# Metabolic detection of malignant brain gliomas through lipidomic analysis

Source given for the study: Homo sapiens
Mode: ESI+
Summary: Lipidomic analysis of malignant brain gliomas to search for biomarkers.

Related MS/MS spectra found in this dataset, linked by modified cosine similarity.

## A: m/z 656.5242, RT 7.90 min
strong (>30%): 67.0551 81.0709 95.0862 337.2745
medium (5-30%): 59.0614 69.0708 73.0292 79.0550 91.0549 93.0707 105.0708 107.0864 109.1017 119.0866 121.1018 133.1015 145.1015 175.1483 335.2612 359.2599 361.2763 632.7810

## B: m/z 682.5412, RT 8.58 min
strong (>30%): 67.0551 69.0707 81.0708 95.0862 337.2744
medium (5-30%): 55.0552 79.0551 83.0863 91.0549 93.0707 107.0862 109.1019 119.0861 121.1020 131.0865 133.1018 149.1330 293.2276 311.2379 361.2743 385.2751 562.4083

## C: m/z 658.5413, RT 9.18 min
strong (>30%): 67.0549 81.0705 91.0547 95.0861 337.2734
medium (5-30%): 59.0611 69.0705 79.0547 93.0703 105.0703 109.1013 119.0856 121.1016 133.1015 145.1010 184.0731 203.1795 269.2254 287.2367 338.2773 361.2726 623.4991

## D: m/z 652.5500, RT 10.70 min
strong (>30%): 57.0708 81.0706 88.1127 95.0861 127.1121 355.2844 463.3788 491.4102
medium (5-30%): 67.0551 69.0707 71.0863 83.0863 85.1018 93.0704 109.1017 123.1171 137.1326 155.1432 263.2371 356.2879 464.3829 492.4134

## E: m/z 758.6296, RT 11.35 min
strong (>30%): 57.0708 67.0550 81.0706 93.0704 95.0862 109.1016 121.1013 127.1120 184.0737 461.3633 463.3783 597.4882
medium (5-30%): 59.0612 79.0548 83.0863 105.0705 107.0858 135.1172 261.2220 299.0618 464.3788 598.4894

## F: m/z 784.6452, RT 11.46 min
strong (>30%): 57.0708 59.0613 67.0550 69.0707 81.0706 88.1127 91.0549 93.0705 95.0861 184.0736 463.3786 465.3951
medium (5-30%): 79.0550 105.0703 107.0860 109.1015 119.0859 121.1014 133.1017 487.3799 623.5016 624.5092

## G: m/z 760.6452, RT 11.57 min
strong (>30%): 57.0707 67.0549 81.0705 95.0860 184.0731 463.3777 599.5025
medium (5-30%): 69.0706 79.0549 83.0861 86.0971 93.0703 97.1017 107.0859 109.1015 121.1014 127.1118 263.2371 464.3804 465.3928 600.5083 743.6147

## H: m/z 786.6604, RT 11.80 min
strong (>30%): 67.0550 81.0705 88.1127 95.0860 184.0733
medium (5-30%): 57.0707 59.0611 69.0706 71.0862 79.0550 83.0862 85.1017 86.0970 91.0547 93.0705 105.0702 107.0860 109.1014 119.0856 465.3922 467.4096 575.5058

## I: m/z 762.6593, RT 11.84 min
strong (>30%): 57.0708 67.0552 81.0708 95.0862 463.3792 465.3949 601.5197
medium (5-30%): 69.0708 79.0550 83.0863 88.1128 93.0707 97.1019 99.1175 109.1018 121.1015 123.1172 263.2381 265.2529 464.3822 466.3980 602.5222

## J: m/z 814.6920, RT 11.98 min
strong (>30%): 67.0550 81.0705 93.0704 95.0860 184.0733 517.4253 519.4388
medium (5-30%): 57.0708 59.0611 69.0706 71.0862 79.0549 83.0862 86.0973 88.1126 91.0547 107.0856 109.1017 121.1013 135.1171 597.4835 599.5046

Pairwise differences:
B = A +C2H2 (26.0170)
B = C +C2 (23.9999)
F = C +C8H14O (126.1039)
F = G +C2 (24.0000)
H = F +H2 (2.0152)
G = E +H2 (2.0156)
I = G +H2 (2.0141)
J = G +C4H6 (54.0468)
I = D +C8H14 (110.1093)

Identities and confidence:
A: C41H70NO5+; most likely C41H66O5 as [M+NH4]+. No structure assigned.
B: Fragments: 337.2744 C21H37O3+, 95.0862 C7H11+, 91.0549 C7H7+, 81.0708 C6H9+, 69.0707 C5H9+, 67.0551 C5H7+. C43H72NO5+; most likely C43H68O5 as [M+NH4]+. No structure assigned. (p = 0.97)
C: Composition C41H72NO5+; not identified further.
F: Formula only (level 4): ion C49H86NO6+; adduct uncertain.
G: Level 4: C47H86NO6+.
H: The ion is best explained as C49H88NO6+.
E: Formula only (level 4): ion C47H84NO6+; adduct uncertain.
I: Composition C47H88NO6+; not identified further. Likely class: Glycerolipids.
J: Formula only (level 4): ion C51H92NO6+; adduct uncertain.
D: Peaks explained: 491.4102 C31H55O4+, 463.3788 C29H51O4+, 355.2844 C21H39O4+, 57.0708 C4H9+. Composition C39H74NO6+; not identified further. Likely class: Glycerolipids. (p = 0.99)
